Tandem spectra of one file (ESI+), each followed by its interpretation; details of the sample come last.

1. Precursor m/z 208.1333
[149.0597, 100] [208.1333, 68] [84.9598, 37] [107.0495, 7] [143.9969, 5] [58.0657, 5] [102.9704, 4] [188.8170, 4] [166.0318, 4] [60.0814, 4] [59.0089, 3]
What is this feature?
The ion is C12H18NO2+. Eluted at 107 s.
Peaks: 58.0657 C3H8N+ loss of C9H10O2 | 107.0495 C7H7O+ loss of C5H11NO | 149.0597 C9H9O2+ loss of C3H9N | 208.1333 C12H18NO2+ (precursor)

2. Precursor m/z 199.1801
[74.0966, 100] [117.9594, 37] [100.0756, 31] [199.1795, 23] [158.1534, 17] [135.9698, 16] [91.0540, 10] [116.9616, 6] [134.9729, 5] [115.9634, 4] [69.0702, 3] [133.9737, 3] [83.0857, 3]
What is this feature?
C11H23N2O+; most likely C11H22N2O as [M+H]+. No structure assigned. Class: Organic carbonic acids and derivatives. Eluted at 157 s.
Chance of each structure for C11H22N2O [M+H]+: 3-cyclohexyl-1,1-diethylurea, CCN(CC)C(=O)NC1CCCCC1, p=21% | none of these, p=79%
Peaks: 74.0966 C4H12N+ loss of C7H11NO | 91.0540 C7H7+ loss of C4H16N2O | 100.0756 C5H10NO+ loss of C6H13N | 158.1534 C9H20NO+ loss of C2H3N | 199.1795 C11H23N2O+ (precursor)

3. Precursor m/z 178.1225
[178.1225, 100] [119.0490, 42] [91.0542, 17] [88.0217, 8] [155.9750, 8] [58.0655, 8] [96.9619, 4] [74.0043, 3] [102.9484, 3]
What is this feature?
The ion is C11H16NO+. Eluted at 19 s.
Chance of each structure for C11H16NO [M]+: trimethyl(phenacyl)azanium, C[N+](C)(C)CC(=O)c1ccccc1, p=23% | (3-formylphenyl)methyl-trimethylazanium, C[N+](C)(C)Cc1cccc(C=O)c1, p=18% | (2-formylphenyl)methyl-trimethylazanium, C[N+](C)(C)Cc1ccccc1C=O, p=17% | (4-formylphenyl)methyl-trimethylazanium, C[N+](C)(C)Cc1ccc(C=O)cc1, p=4% | none of these, p=38%
Peaks: 58.0655 C3H8N+ loss of C8H8O | 91.0542 C7H7+ loss of C4H9NO | 119.0490 C8H7O+ loss of C3H9N | 178.1225 C11H16NO+ (precursor)

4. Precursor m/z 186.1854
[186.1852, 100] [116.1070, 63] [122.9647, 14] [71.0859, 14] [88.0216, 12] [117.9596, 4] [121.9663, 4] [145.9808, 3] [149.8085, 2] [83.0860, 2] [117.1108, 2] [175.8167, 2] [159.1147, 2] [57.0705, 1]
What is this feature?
C11H24NO+; most likely C11H23NO as [M+H]+. No structure assigned. Eluted at 147 s.
Chance of each structure for C11H23NO [M+H]+: CCC(C)CNC(=O)C(C)C(C)C (in silico), p=12% | N-[(2S)-2-methylbutyl]hexanamide, CCCCCC(=O)NCC(C)CC, p=8% | 3-methyl-N-(2-methylbutyl)pentanamide, CCC(C)CNC(=O)CC(C)CC, p=8% | N-pentylhexanamide, CCCCCNC(=O)CCCCC, p=7% | none of these, p=65%
Peaks: 71.0859 C5H11+ loss of C6H13NO | 116.1070 C6H14NO+ loss of C5H10 | 186.1852 C11H24NO+ (precursor)

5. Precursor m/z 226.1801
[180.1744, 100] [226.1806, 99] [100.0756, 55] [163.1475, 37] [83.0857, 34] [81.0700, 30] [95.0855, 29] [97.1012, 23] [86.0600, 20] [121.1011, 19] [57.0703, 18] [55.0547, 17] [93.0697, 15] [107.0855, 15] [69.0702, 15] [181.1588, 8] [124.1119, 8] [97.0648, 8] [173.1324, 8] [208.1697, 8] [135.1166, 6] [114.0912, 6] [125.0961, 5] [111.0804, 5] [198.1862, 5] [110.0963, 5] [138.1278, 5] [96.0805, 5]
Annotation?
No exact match. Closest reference: FA 13:1;O2 ([M+H-H2O]+ 227.1642), shifted by -0.9840 (+HN -O). That gives C13H24NO2+. The formula is firmer than the structure. Eluted at 133 s.
Peaks: 55.0547 C4H7+ loss of C9H17NO2 | 57.0703 C4H9+ loss of C9H15NO2 | 69.0702 C5H9+ loss of C8H15NO2 | 81.0700 C6H9+ loss of C7H15NO2 | 83.0857 C6H11+ loss of C7H13NO2 | 93.0697 C7H9+ loss of C6H15NO2 | 95.0855 C7H11+ loss of C6H13NO2 | 96.0805 C6H10N+ loss of C7H14O2 | 97.0648 C6H9O+ loss of C7H15NO | 97.1012 C7H13+ loss of C6H11NO2 | 100.0756 C5H10NO+ loss of C8H14O | 107.0855 C8H11+ loss of C5H13NO2 | 110.0963 C7H12N+ loss of C6H12O2 | 111.0804 C7H11O+ loss of C6H13NO | 114.0912 C6H12NO+ loss of C7H12O | 121.1011 C9H13+ loss of C4H11NO2 | 124.1119 C8H14N+ loss of C5H10O2 | 125.0961 C8H13O+ loss of C5H11NO | 135.1166 C10H15+ loss of C3H9NO2 | 138.1278 C9H16N+ loss of C4H8O2 | 163.1475 C12H19+ loss of CH5NO2 | 180.1744 C12H22N+ loss of CH2O2 | 181.1588 C12H21O+ loss of CH3NO | 226.1806 C13H24NO2+ (precursor)

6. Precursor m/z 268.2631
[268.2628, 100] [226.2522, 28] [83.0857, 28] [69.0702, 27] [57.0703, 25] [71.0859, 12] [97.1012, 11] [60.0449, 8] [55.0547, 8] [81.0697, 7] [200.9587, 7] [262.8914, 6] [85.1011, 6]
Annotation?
The ion is C17H34NO+. Eluted at 143 s.
Peaks: 55.0547 C4H7+ | 57.0703 C4H9+ | 60.0449 C2H6NO+ | 69.0702 C5H9+ loss of C12H25NO | 71.0859 C5H11+ loss of C12H23NO | 81.0697 C6H9+ loss of C11H25NO | 83.0857 C6H11+ loss of C11H23NO | 85.1011 C6H13+ loss of C11H21NO | 97.1012 C7H13+ loss of C10H21NO | 226.2522 C15H32N+ loss of C2H2O | 268.2628 C17H34NO+ (precursor)

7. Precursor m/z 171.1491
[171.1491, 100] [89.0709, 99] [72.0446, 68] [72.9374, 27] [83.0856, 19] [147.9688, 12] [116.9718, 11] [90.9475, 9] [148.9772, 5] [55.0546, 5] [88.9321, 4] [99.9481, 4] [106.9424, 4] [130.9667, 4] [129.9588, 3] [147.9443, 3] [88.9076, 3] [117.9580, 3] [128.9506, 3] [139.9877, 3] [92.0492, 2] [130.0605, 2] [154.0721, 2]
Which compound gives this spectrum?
C9H19N2O+; most likely C9H18N2O as [M+H]+. No structure assigned. Eluted at 182 s.
Chance of each structure for C9H18N2O [M+H]+: 3-Cyclohexyl-1,1-dimethylurea, CN(C)C(=O)NC1CCCCC1, p=31% | none of these, p=69%
Peaks: 55.0546 C4H7+ loss of C5H12N2O | 72.0446 C3H6NO+ loss of C6H13N | 83.0856 C6H11+ loss of C3H8N2O | 89.0709 C3H9N2O+ loss of C6H10 | 171.1491 C9H19N2O+ (precursor)

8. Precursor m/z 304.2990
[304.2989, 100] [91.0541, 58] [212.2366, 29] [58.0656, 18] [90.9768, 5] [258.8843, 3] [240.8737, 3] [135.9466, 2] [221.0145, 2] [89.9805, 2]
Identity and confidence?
Benzododecinium, CCCCCCCCCCCC[N+](C)(C)Cc1ccccc1 or a close isomer (C21H38N, [M]+). Class: Benzene and substituted derivatives. Eluted at 152 s.
Chance of each structure for C21H38N [M]+: Benzododecinium, CCCCCCCCCCCC[N+](C)(C)Cc1ccccc1, p=48% | none of these, p=52%
Peaks: 58.0656 C3H8N+ | 91.0541 C7H7+ | 212.2366 C14H30N+ loss of C7H8 | 304.2989 C21H38N+ (precursor)

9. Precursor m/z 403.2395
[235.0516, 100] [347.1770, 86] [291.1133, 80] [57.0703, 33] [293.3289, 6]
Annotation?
C24H36O3P+; most likely C24H35O3P as [M+H]+. No structure assigned. Class: Benzene and substituted derivatives. Eluted at 178 s.
Chance of each structure for C24H35O3P [M+H]+: CC(C)(C)c1ccc(OP(O)Oc2ccc(C(C)(C)C)cc2C(C)(C)C)cc1, p=12% | CC(C)(C)c1ccc(OP(O)Oc2ccccc2C(C)(C)C)c(C(C)(C)C)c1, p=9% | CCCCOP(Oc1ccc(C(C)(C)C)cc1)Oc1ccc(C(C)(C)C)cc1 (in silico), p=4% | none of these, p=75%
Peaks: 57.0703 C4H9+ | 235.0516 C12H12O3P+ loss of C12H24 | 291.1133 C16H20O3P+ loss of C8H16 | 347.1770 C20H28O3P+ loss of C4H8

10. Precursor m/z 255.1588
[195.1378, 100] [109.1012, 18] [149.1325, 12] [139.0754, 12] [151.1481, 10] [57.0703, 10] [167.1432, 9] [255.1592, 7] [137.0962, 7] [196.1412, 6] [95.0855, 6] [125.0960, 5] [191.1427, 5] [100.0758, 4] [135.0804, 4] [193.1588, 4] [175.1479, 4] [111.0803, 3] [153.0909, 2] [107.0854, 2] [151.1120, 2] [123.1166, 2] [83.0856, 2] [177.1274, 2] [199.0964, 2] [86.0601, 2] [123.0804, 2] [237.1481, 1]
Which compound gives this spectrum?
The ion is C14H23O4+. Eluted at 139 s.
Peaks: 57.0703 C4H9+ loss of C10H14O4 | 95.0855 C7H11+ loss of C7H12O4 | 109.1012 C8H13+ loss of C6H10O4 | 125.0960 C8H13O+ loss of C6H10O3 | 135.0804 C9H11O+ loss of C5H12O3 | 137.0962 C9H13O+ loss of C5H10O3 | 139.0754 C8H11O2+ loss of C6H12O2 | 149.1325 C11H17+ loss of C3H6O4 | 151.1481 C11H19+ loss of C3H4O4 | 167.1432 C11H19O+ loss of C3H4O3 | 191.1427 C13H19O+ loss of CH2O2 + H2O | 193.1588 C13H21O+ loss of CH2O3 | 195.1378 C12H19O2+ loss of C2H4O2 | 255.1592 C14H23O4+ (precursor)

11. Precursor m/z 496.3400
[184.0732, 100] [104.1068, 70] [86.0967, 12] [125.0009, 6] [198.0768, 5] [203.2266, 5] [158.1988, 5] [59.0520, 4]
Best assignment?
[M+H]+ of LPC 16:0, C24H50NO7P (rule-based lipid annotation). Eluted at 151 s.
Peaks: 86.0967 C5H12N+ | 104.1068 C5H14NO+ | 184.0732 C5H15NO4P+ | 198.0768 C9H12NO4+

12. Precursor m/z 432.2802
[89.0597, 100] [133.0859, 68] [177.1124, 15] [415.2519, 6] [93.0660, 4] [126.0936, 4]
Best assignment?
Nonaethylene glycol, OCCOCCOCCOCCOCCOCCOCCOCCOCCO or a close isomer (C18H38O10, [M+NH4]+). Class: Organooxygen compounds. Eluted at 115 s.
Chance of each structure for C18H38O10 [M+NH4]+: Nonaethylene glycol, OCCOCCOCCOCCOCCOCCOCCOCCOCCO, p=49% | none of these, p=51%
Peaks: 89.0597 C4H9O2+ | 133.0859 C6H13O3+ | 177.1124 C8H17O4+ | 415.2519 C18H39O10+ loss of NH3

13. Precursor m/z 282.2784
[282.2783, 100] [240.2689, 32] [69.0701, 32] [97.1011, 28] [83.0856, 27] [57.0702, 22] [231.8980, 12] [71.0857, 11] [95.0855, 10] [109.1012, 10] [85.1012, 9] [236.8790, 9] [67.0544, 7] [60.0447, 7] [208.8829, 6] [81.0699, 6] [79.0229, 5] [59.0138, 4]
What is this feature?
The ion is C18H36NO+. Eluted at 148 s.
Chance of each structure: CCCCCCC=CCCCCCCCCNC(C)=O as [M+H]+ (in silico), p=8% | N-[(2S,3R)-3-hydroxyhexadecan-2-yl]acetamide, CCCCCCCCCCCCCC(O)C(C)NC(C)=O as [M+H-H2O]+, p=4% | none of these, p=88%
Peaks: 57.0702 C4H9+ | 60.0447 C2H6NO+ | 67.0544 C5H7+ | 69.0701 C5H9+ | 71.0857 C5H11+ | 81.0699 C6H9+ | 83.0856 C6H11+ loss of C12H25NO | 85.1012 C6H13+ loss of C12H23NO | 95.0855 C7H11+ loss of C11H25NO | 97.1011 C7H13+ loss of C11H23NO | 109.1012 C8H13+ loss of C10H23NO | 240.2689 C16H34N+ loss of C2H2O | 282.2783 C18H36NO+ (precursor)

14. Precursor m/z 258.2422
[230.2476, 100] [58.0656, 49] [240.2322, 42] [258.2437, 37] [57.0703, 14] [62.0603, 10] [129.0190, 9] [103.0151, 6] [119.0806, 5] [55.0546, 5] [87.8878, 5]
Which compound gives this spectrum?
C15H32NO2+; most likely C15H31NO2 as [M+H]+. No structure assigned. Eluted at 155 s.
Chance of each structure for C15H31NO2 [M+H]+: CCCCCCCCCCCCN(C=O)CCO (in silico), p=20% | none of these, p=80%
Peaks: 55.0546 C4H7+ | 57.0703 C4H9+ | 58.0656 C3H8N+ | 62.0603 C2H8NO+ loss of C13H24O | 230.2476 C14H32NO+ loss of CO | 240.2322 C15H30NO+ loss of H2O | 258.2437 C15H32NO2+ (precursor)

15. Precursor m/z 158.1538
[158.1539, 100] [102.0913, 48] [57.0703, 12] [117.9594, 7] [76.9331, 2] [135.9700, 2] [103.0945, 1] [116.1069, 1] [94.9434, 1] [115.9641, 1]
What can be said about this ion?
C9H20NO+; most likely C9H19NO as [M+H]+. No structure assigned. Eluted at 139 s.
Peaks: 57.0703 C4H9+ loss of C5H11NO | 102.0913 C5H12NO+ loss of C4H8 | 158.1539 C9H20NO+ (precursor)

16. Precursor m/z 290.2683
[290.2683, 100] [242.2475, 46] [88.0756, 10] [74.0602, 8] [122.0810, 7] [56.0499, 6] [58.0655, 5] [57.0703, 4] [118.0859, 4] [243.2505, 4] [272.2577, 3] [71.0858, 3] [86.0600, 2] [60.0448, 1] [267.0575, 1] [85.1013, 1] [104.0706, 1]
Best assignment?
The ion is C16H36NO3+. Class: Organonitrogen compounds. Eluted at 138 s.
Peaks: 56.0499 C3H6N+ | 57.0703 C4H9+ | 58.0655 C3H8N+ | 71.0858 C5H11+ | 74.0602 C3H8NO+ | 86.0600 C4H8NO+ | 88.0756 C4H10NO+ | 118.0859 C5H12NO2+ loss of C11H24O | 122.0810 C4H12NO3+ loss of C12H24 | 242.2475 C15H32NO+ loss of CH4O2 | 272.2577 C16H34NO2+ loss of H2O | 290.2683 C16H36NO3+ (precursor)

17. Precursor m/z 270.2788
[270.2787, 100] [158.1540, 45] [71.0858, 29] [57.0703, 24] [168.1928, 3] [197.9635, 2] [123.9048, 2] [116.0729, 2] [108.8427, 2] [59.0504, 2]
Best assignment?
C17H36NO+; most likely C17H35NO as [M+H]+. No structure assigned. Eluted at 167 s.
Chance of each structure for C17H35NO [M+H]+: N,N-bis(2-ethylhexyl)formamide, CCCCC(CC)CN(C=O)CC(CC)CCCC, p=15% | N,N-dioctylformamide, CCCCCCCCN(C=O)CCCCCCCC, p=6% | N-octylnonanamide, CCCCCCCCNC(=O)CCCCCCCC, p=4% | none of these, p=75%
Peaks: 57.0703 C4H9+ | 71.0858 C5H11+ loss of C12H25NO | 158.1540 C9H20NO+ loss of C8H16 | 270.2787 C17H36NO+ (precursor)

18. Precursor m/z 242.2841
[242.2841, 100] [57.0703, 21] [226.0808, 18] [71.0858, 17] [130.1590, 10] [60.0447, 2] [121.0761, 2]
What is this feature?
The ion is C16H36N+. Class: Organonitrogen compounds. Eluted at 143 s.
Peaks: 57.0703 C4H9+ loss of C12H27N | 71.0858 C5H11+ loss of C11H25N | 130.1590 C8H20N+ loss of C8H16 | 242.2841 C16H36N+ (precursor)

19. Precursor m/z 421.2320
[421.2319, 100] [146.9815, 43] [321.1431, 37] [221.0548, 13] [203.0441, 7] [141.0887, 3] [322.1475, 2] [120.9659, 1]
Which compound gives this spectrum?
C18H39NaO7P+; most likely C18H39O7P as [M+Na]+. No structure assigned. Class: Organic phosphoric acids and derivatives. Eluted at 154 s.
Peaks: 141.0887 C6H14NaO2+ | 146.9815 C2H5NaO4P+ | 203.0441 C6H13NaO4P+ | 221.0548 C6H15NaO5P+ | 321.1431 C12H27NaO6P+ loss of C6H12O | 421.2319 C18H39NaO7P+ (precursor)

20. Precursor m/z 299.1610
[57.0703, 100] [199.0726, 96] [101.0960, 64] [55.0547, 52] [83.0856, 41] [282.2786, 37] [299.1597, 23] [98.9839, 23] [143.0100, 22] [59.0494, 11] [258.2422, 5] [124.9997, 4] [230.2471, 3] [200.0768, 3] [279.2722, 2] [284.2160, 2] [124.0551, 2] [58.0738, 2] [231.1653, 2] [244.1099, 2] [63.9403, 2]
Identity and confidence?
Putatively Bis(2-butoxyethyl) hydrogen phosphate (C12H27O6P, [M+H]+): CCCCOCCOP(=O)(O)OCCOCCCC No standard was run, so an isomer is possible. Eluted at 154 s.
Peaks: 55.0547 C4H7+ | 57.0703 C4H9+ | 59.0494 C3H7O+ | 83.0856 C6H11+ | 98.9839 H4O4P+ | 101.0960 C6H13O+ loss of C6H15O5P | 143.0100 C2H8O5P+ loss of C10H20O | 199.0726 C6H16O5P+ loss of C6H12O | 299.1597 C12H28O6P+ (precursor)

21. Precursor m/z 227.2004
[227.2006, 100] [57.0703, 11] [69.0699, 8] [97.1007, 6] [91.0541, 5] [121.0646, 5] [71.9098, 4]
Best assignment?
The ion is C14H27O2+. Eluted at 157 s.
Peaks: 57.0703 C4H9+ loss of C10H18O2 | 69.0699 C5H9+ loss of C9H18O2 | 91.0541 C7H7+ loss of C7H20O2 | 97.1007 C7H13+ loss of C7H14O2 | 227.2006 C14H27O2+ (precursor)

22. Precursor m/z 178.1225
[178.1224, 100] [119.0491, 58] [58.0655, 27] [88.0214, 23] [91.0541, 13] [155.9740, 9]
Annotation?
The ion is C11H16NO+. Eluted at 88 s.
Chance of each structure for C11H16NO [M]+: (3-formylphenyl)methyl-trimethylazanium, C[N+](C)(C)Cc1cccc(C=O)c1, p=17% | (2-formylphenyl)methyl-trimethylazanium, C[N+](C)(C)Cc1ccccc1C=O, p=17% | trimethyl(phenacyl)azanium, C[N+](C)(C)CC(=O)c1ccccc1, p=16% | (4-formylphenyl)methyl-trimethylazanium, C[N+](C)(C)Cc1ccc(C=O)cc1, p=4% | none of these, p=46%
Peaks: 58.0655 C3H8N+ loss of C8H8O | 91.0541 C7H7+ loss of C4H9NO | 119.0491 C8H7O+ loss of C3H9N | 178.1224 C11H16NO+ (precursor)

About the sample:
MS platform: Q Exactive
Method: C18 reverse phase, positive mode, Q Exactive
Run type: blank
Project: ONR Primary - Stool
Tags: sleep, GNPS, ONR, Stool, Metabolomics
